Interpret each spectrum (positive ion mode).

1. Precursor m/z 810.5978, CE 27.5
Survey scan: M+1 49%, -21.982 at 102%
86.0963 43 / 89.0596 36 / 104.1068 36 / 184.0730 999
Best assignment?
Lipid PC 38:4 (C46H84NO8P, [M+H]+); chains and positions are not fixed. RT = 5.5 min.
Fragment ions: 86.0963 = C5H12N+

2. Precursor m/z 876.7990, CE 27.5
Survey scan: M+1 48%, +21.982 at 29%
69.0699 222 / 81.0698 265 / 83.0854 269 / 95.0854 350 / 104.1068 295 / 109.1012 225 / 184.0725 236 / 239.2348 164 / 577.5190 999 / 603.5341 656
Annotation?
The ion is C55H106NO6+. RT = 5.5 min.
Fragment ions: 603.5341 = C39H71O4+ | 577.5190 = C37H69O4+ | 109.1012 = C8H13+ | 95.0854 = C7H11+ | 83.0854 = C6H11+ | 81.0698 = C6H9+ | 69.0699 = C5H9+

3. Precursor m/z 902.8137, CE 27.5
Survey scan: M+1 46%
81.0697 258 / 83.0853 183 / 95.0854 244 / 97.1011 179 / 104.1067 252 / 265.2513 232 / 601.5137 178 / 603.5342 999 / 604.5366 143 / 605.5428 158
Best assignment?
The ion is C57H108NO6+. Likely class: Glycerolipids. RT = 5.5 min.
Fragment ions: 603.5342 = C39H71O4+ | 265.2513 = C18H33O+ | 97.1011 = C7H13+ | 95.0854 = C7H11+ | 83.0853 = C6H11+ | 81.0697 = C6H9+

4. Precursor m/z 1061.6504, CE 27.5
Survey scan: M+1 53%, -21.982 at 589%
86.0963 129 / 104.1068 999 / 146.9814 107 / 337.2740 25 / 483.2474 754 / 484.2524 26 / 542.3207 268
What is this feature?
The ion is C52H100N2NaO14P2+. Likely class: Glycerophospholipids. RT = 5.5 min.
Fragment ions: 146.9814 = C2H5NaO4P+ | 104.1068 = C5H14NO+ | 86.0963 = C5H12N+

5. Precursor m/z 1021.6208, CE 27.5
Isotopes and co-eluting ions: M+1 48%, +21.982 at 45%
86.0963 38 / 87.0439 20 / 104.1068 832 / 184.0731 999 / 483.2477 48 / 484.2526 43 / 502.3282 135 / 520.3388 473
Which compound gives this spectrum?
Not annotated. RT = 5.6 min

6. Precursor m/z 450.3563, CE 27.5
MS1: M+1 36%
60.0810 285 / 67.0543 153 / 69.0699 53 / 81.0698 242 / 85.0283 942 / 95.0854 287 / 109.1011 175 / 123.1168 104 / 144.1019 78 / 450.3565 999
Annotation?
[M+H]+ of CAR 20:3, C27H47NO4 (rule-based lipid annotation). RT = 5.6 min.
Fragment ions: 450.3565 = precursor | 144.1019 = C7H14NO2+ | 123.1168 = C9H15+ | 109.1011 = C8H13+ | 95.0854 = C7H11+ | 85.0283 = C4H5O2+ | 81.0698 = C6H9+ | 69.0699 = C5H9+ | 67.0543 = C5H7+ | 60.0810 = C3H10N+

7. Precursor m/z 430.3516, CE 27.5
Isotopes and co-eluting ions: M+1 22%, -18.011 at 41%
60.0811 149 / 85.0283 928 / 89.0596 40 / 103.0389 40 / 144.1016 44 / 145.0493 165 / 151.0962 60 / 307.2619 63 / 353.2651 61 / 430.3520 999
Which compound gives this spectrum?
acylcarnitine; CAR 17:0;O; C24H47NO5; [M+H]+. RT = 5.6 min.
Fragment ions: 430.3520 = precursor | 151.0962 = C6H15O4+ | 145.0493 = C6H9O4+ | 144.1016 = C7H14NO2+ | 103.0389 = C4H7O3+ | 85.0283 = C4H5O2+ | 60.0811 = C3H10N+

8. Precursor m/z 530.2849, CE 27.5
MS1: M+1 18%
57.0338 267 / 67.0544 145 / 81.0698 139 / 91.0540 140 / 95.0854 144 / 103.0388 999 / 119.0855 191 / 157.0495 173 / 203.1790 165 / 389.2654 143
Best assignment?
The ion is C26H45NO8P+. RT = 5.6 min.
Fragment ions: 203.1790 = C15H23+ | 157.0495 = C7H9O4+ | 119.0855 = C9H11+ | 103.0388 = C4H7O3+ | 95.0854 = C7H11+ | 91.0540 = C7H7+ | 81.0698 = C6H9+ | 67.0544 = C5H7+ | 57.0338 = C3H5O+

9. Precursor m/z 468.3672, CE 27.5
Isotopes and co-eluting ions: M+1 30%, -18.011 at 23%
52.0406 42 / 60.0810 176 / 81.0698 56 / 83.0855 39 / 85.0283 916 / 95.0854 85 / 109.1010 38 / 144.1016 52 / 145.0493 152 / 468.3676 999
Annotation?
CAR 20:2;O, C27H49NO5, [M+H]+; acylcarnitine by its class-specific fragments. RT = 5.6 min.
Fragment ions: 468.3676 = precursor | 145.0493 = C6H9O4+ | 144.1016 = C7H14NO2+ | 109.1010 = C8H13+ | 95.0854 = C7H11+ | 85.0283 = C4H5O2+ | 83.0855 = C6H11+ | 81.0698 = C6H9+ | 60.0810 = C3H10N+

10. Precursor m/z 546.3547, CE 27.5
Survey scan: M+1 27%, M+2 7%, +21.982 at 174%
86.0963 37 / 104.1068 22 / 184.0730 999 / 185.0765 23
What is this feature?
Lipid: LPC 20:3 (C28H52NO7P, [M+H]+). RT = 5.6 min

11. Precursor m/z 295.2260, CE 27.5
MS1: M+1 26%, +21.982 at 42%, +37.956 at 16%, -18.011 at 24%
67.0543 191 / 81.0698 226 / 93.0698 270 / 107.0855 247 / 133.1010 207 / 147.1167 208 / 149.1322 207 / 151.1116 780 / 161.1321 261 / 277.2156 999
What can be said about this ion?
C18H31O3+; most likely C18H30O3 as [M+H]+. No structure assigned. RT = 5.6 min.
Fragment ions: 277.2156 = C18H29O2+ loss of H2O | 161.1321 = C12H17+ | 151.1116 = C10H15O+ | 149.1322 = C11H17+ | 147.1167 = C11H15+ | 133.1010 = C10H13+ | 107.0855 = C8H11+ | 93.0698 = C7H9+ | 81.0698 = C6H9+ | 67.0543 = C5H7+

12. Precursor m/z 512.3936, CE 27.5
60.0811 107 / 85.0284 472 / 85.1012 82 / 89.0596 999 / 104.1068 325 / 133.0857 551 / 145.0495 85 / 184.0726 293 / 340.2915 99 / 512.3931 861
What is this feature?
CAR 22:2;O2, C29H53NO6, [M+H]+; acylcarnitine by its class-specific fragments. RT = 5.6 min.
Fragment ions: 512.3931 = precursor | 145.0495 = C6H9O4+ | 104.1068 = C5H14NO+ | 85.1012 = C6H13+ | 85.0284 = C4H5O2+ | 60.0811 = C3H10N+

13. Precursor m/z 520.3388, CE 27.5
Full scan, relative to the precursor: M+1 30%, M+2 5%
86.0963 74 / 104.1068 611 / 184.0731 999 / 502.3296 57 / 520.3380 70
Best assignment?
LPC 18:2, C26H50NO7P, [M+H]+; lysophosphatidylcholine by its class-specific fragments. RT = 5.7 min.
Fragment ions: 520.3380 = precursor | 502.3296 = C26H49NO6P+ loss of H2O | 104.1068 = C5H14NO+ | 86.0963 = C5H12N+

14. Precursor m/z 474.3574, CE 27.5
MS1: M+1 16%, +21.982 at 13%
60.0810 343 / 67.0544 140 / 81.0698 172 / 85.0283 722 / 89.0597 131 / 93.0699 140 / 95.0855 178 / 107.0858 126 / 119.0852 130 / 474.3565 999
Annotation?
The ion is C29H48NO4+. RT = 5.7 min.
Fragment ions: 474.3565 = precursor | 119.0852 = C9H11+ | 107.0858 = C8H11+ | 95.0855 = C7H11+ | 93.0699 = C7H9+ | 85.0283 = C4H5O2+ | 81.0698 = C6H9+ | 67.0544 = C5H7+ | 60.0810 = C3H10N+

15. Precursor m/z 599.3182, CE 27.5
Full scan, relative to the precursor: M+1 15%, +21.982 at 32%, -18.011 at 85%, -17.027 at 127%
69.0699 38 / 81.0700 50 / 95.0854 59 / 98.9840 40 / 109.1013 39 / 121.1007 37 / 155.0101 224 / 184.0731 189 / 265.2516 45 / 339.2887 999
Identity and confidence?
Lipid LPI 18:1 (C27H51O12P, [M+H]+); chains and positions are not fixed. RT = 5.7 min.
Fragment ions: 339.2887 = C21H39O3+ | 265.2516 = C18H33O+ | 155.0101 = C3H8O5P+ | 98.9840 = H4O4P+ | 95.0854 = C7H11+ | 81.0700 = C6H9+

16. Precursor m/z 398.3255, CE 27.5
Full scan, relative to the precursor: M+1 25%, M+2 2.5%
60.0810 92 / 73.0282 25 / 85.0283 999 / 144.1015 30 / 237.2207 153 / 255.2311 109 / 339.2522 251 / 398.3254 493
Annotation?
Level 3: CAR 16:1 | C23H43NO4 | [M+H]+. RT = 5.7 min.
Fragment ions: 398.3254 = precursor | 339.2522 = C20H35O4+ loss of C3H9N | 255.2311 = C16H31O2+ | 237.2207 = C16H29O+ | 85.0283 = C4H5O2+ | 60.0810 = C3H10N+

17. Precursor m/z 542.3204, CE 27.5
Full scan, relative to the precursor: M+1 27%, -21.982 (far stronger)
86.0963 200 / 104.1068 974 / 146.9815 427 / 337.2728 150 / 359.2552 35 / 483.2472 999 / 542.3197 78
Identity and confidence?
The ion is C26H50NNaO7P+. Likely class: Glycerophospholipids. RT = 5.7 min.
Fragment ions: 542.3197 = precursor | 483.2472 = C23H41NaO7P+ loss of C3H9N | 337.2728 = C21H37O3+ | 146.9815 = C2H5NaO4P+ | 104.1068 = C5H14NO+ | 86.0963 = C5H12N+

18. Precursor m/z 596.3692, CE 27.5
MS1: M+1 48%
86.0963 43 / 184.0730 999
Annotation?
Lipid LPC 24:6 (C32H54NO7P, [M+H]+); chains and positions are not fixed. RT = 5.7 min.
Fragment ions: 86.0963 = C5H12N+

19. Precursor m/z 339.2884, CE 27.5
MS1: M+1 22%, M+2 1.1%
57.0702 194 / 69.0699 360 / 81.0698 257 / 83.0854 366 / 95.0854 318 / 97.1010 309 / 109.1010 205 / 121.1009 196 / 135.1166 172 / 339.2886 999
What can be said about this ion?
The ion is C21H39O3+. Possibly an in-source product of scan 15. RT = 5.7 min.
Fragment ions: 339.2886 = precursor | 135.1166 = C10H15+ | 121.1009 = C9H13+ | 109.1010 = C8H13+ | 97.1010 = C7H13+ | 95.0854 = C7H11+ | 83.0854 = C6H11+ | 81.0698 = C6H9+ | 69.0699 = C5H9+ | 57.0702 = C4H9+

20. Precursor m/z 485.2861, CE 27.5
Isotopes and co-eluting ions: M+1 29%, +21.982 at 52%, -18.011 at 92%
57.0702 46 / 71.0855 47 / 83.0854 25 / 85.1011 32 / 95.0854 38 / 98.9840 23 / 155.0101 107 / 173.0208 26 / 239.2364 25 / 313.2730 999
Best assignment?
C22H45O9P, [M+H]+: LPG 16:0 or an isomer (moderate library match). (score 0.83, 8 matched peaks). RT = 5.7 min.
Fragment ions: 313.2730 = C19H37O3+ | 239.2364 = C16H31O+ | 173.0208 = C3H10O6P+ | 155.0101 = C3H8O5P+

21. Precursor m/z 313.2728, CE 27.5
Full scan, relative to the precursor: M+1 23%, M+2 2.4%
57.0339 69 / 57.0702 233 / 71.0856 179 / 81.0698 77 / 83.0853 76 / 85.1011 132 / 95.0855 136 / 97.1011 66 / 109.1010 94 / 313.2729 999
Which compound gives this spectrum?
The ion is C19H37O3+. Likely class: Glycerolipids. RT = 5.7 min.
Fragment ions: 313.2729 = precursor | 109.1010 = C8H13+ | 97.1011 = C7H13+ | 95.0855 = C7H11+ | 85.1011 = C6H13+ | 83.0853 = C6H11+ | 81.0698 = C6H9+ | 71.0856 = C5H11+ | 57.0702 = C4H9+ | 57.0339 = C3H5O+

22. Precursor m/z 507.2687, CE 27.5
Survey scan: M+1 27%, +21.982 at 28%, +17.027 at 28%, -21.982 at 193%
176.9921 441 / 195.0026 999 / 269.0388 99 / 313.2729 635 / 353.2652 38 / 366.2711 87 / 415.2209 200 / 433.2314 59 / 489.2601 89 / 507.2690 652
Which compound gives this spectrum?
Lipid LPG 16:0 (C22H45O9P, [M+Na]+); chains and positions are not fixed. RT = 5.8 min.
Fragment ions: 507.2690 = precursor | 489.2601 = C22H43NaO8P+ loss of H2O | 433.2314 = C19H39NaO7P+ loss of C3H6O2 | 415.2209 = C19H37NaO6P+ loss of C3H8O3 | 313.2729 = C19H37O3+ | 195.0026 = C3H9NaO6P+ | 176.9921 = C3H7NaO5P+

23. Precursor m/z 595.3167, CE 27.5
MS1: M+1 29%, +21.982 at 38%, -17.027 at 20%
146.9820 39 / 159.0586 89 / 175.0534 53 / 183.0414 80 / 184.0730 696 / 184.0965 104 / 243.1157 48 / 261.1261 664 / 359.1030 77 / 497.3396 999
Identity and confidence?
C27H52N2O8PS+; most likely C27H51N2O8PS as [M+H]+. No structure assigned. RT = 5.8 min.
Fragment ions: 497.3396 = C27H49N2O4S+ loss of H3PO4 | 359.1030 = C11H24N2O7PS+ | 184.0965 = C9H14NO3+ | 183.0414 = C5H12O5P+ | 159.0586 = C6H11N2OS+
Ranked candidates for C27H51N2O8PS [M+H]+: CCCCCCC=CCCCCCCCC(=O)SCCNC(=O)CCNC(=O)C(O)C(C)(C)COP(=O)(O)O 0.33 | not listed 0.67

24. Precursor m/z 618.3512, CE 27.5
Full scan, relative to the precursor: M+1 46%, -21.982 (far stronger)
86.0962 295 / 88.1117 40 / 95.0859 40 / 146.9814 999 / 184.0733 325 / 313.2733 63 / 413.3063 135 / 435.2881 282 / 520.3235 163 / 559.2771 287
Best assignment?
Lipid LPC 24:6 (C32H54NO7P, [M+Na]+); chains and positions are not fixed. Another ion of the same compound would help confirm this. RT = 5.8 min.
Fragment ions: 559.2771 = C29H45NaO7P+ loss of C3H9N | 413.3063 = C27H41O3+ | 313.2733 = C19H37O3+ | 146.9814 = C2H5NaO4P+ | 86.0962 = C5H12N+

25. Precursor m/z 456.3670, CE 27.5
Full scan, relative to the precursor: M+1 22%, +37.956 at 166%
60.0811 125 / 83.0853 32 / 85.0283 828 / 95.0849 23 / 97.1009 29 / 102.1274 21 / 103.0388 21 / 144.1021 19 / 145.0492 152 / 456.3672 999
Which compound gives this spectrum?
CAR 19:1;O, C26H49NO5, [M+H]+; acylcarnitine by its class-specific fragments. RT = 5.8 min.
Fragment ions: 456.3672 = precursor | 145.0492 = C6H9O4+ | 85.0283 = C4H5O2+ | 60.0811 = C3H10N+

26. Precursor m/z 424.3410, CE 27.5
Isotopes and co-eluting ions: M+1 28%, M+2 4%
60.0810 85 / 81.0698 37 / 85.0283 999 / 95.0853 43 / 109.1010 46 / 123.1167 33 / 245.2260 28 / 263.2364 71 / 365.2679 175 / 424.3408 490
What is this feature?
The ion is C25H46NO4+. Likely class: Fatty Acyls. RT = 5.8 min.
Fragment ions: 424.3408 = precursor | 365.2679 = C22H37O4+ loss of C3H9N | 263.2364 = C18H31O+ | 109.1010 = C8H13+ | 95.0853 = C7H11+ | 85.0283 = C4H5O2+ | 60.0810 = C3H10N+

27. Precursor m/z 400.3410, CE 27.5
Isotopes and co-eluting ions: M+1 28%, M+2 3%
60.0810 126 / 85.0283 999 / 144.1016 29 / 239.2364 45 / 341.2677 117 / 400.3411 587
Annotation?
The ion is C23H46NO4+. RT = 5.8 min.
Fragment ions: 400.3411 = precursor | 341.2677 = C20H37O4+ loss of C3H9N | 239.2364 = C16H31O+ | 85.0283 = C4H5O2+ | 60.0810 = C3H10N+

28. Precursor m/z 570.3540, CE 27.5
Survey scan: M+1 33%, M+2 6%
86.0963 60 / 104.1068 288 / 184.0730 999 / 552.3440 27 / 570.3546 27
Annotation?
lysophosphatidylcholine; LPC 22:5; C30H52NO7P; [M+H]+. Double-bond position and branching are not determined. RT = 5.8 min.
Fragment ions: 570.3546 = precursor | 104.1068 = C5H14NO+ | 86.0963 = C5H12N+

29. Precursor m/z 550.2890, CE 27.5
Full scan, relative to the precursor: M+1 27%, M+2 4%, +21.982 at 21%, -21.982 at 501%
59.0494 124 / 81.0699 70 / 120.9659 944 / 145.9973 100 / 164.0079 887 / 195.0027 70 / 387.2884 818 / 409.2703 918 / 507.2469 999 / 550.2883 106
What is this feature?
The ion is C27H46NNaO7P+. RT = 5.8 min.
Fragment ions: 550.2883 = precursor | 507.2469 = C25H41NaO7P+ loss of C2H5N | 409.2703 = C25H38NaO3+ | 387.2884 = C25H39O3+ | 195.0027 = C3H9NaO6P+ | 164.0079 = C2H8NNaO4P+ | 145.9973 = C2H6NNaO3P+ | 81.0699 = C6H9+ | 59.0494 = C3H7O+

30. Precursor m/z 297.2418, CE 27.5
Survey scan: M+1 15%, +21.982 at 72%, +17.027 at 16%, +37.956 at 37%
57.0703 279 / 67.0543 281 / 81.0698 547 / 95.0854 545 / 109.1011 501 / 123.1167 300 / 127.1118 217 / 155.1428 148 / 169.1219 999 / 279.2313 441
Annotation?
The ion is C18H33O3+. RT = 5.9 min.
Fragment ions: 279.2313 = C18H31O2+ loss of H2O | 169.1219 = C10H17O2+ | 155.1428 = C10H19O+ | 127.1118 = C8H15O+ | 123.1167 = C9H15+ | 109.1011 = C8H13+ | 95.0854 = C7H11+ | 81.0698 = C6H9+ | 67.0543 = C5H7+ | 57.0703 = C4H9+

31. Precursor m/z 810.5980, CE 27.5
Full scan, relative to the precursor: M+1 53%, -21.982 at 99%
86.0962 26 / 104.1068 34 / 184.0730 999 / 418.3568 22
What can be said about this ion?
phosphatidylcholine; PC 38:4; C46H84NO8P; [M+H]+. RT = 5.9 min

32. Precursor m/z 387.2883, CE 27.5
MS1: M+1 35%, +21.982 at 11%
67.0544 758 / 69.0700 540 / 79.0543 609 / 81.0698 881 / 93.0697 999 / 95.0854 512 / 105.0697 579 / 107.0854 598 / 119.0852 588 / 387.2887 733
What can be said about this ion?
The ion is C25H39O3+. Possibly formed in the source. RT = 5.9 min.
Fragment ions: 387.2887 = precursor | 119.0852 = C9H11+ | 107.0854 = C8H11+ | 105.0697 = C8H9+ | 95.0854 = C7H11+ | 93.0697 = C7H9+ | 81.0698 = C6H9+ | 79.0543 = C6H7+ | 69.0700 = C5H9+ | 67.0544 = C5H7+

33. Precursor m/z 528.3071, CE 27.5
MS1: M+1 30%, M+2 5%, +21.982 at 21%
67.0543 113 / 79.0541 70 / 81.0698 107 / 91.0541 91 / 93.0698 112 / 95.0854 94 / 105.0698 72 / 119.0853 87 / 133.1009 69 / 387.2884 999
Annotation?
Fragments are those of a lysophosphatidylethanolamine. Mass fits LPE 22:5, C27H46NO7P, as [M+H]+. RT = 5.9 min.
Fragment ions: 387.2884 = C25H39O3+ | 133.1009 = C10H13+ | 119.0853 = C9H11+ | 105.0698 = C8H9+ | 95.0854 = C7H11+ | 93.0698 = C7H9+ | 91.0541 = C7H7+ | 81.0698 = C6H9+ | 79.0541 = C6H7+ | 67.0543 = C5H7+

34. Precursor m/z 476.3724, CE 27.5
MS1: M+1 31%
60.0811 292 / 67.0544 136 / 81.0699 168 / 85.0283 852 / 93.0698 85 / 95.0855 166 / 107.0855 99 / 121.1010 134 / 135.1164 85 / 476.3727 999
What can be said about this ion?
[M+H]+ of CAR 22:4, C29H49NO4 (rule-based lipid annotation). RT = 5.9 min.
Fragment ions: 476.3727 = precursor | 135.1164 = C10H15+ | 121.1010 = C9H13+ | 107.0855 = C8H11+ | 95.0855 = C7H11+ | 93.0698 = C7H9+ | 85.0283 = C4H5O2+ | 81.0699 = C6H9+ | 67.0544 = C5H7+ | 60.0811 = C3H10N+

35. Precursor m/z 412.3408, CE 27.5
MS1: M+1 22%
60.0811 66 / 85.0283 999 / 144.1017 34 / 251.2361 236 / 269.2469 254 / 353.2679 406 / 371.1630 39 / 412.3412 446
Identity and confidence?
CAR 17:1, C24H45NO4, [M+H]+; acylcarnitine by its class-specific fragments. Double-bond position and branching are not determined. RT = 5.9 min.
Fragment ions: 412.3412 = precursor | 353.2679 = C21H37O4+ loss of C3H9N | 269.2469 = C17H33O2+ | 251.2361 = C17H31O+ | 85.0283 = C4H5O2+ | 60.0811 = C3H10N+

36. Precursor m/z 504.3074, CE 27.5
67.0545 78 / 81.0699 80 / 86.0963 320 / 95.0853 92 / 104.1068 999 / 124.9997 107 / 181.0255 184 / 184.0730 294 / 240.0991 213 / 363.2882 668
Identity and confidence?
The ion is C25H47NO7P+. RT = 5.9 min.
Fragment ions: 363.2882 = C23H39O3+ | 240.0991 = C8H19NO5P+ | 181.0255 = C5H10O5P+ | 124.9997 = C2H6O4P+ | 104.1068 = C5H14NO+ | 95.0853 = C7H11+ | 86.0963 = C5H12N+ | 81.0699 = C6H9+ | 67.0545 = C5H7+

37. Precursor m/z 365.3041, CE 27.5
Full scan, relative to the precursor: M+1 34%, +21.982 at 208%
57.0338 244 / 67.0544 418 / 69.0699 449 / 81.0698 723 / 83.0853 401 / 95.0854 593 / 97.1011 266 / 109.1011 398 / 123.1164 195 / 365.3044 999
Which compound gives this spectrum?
Tentative composition C23H41O3+. RT = 5.9 min.
Fragment ions: 365.3044 = precursor | 123.1164 = C9H15+ | 109.1011 = C8H13+ | 97.1011 = C7H13+ | 95.0854 = C7H11+ | 83.0853 = C6H11+ | 81.0698 = C6H9+ | 69.0699 = C5H9+ | 67.0544 = C5H7+ | 57.0338 = C3H5O+

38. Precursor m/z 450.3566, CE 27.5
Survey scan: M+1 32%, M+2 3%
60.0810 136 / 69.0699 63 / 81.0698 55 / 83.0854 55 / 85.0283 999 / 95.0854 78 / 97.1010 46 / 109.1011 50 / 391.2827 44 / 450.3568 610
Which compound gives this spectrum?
[M+H]+ of CAR 20:3, C27H47NO4 (rule-based lipid annotation). RT = 6.0 min.
Fragment ions: 450.3568 = precursor | 391.2827 = C24H39O4+ loss of C3H9N | 109.1011 = C8H13+ | 97.1010 = C7H13+ | 95.0854 = C7H11+ | 85.0283 = C4H5O2+ | 83.0854 = C6H11+ | 81.0698 = C6H9+ | 69.0699 = C5H9+ | 60.0810 = C3H10N+

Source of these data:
Acquired on: Thermo Q Exactive Orbitrap
Study design: Heart lipidomics of wild type and CHCHD10 S55L heterozygous knock-in mice fed a control or high fat diet from in utero until 75 days. The study tests how high fat diet alters the heart lipid profile in mutant versus wild type mice.
Run type: pooled QC
Method: positive mode
Run details: genotype: WT; treatment: High Fat Diet; chromatography: Reversed phase; Imtakt Cadenza CD-C18 (150 x 2.1mm, 3um)
Project: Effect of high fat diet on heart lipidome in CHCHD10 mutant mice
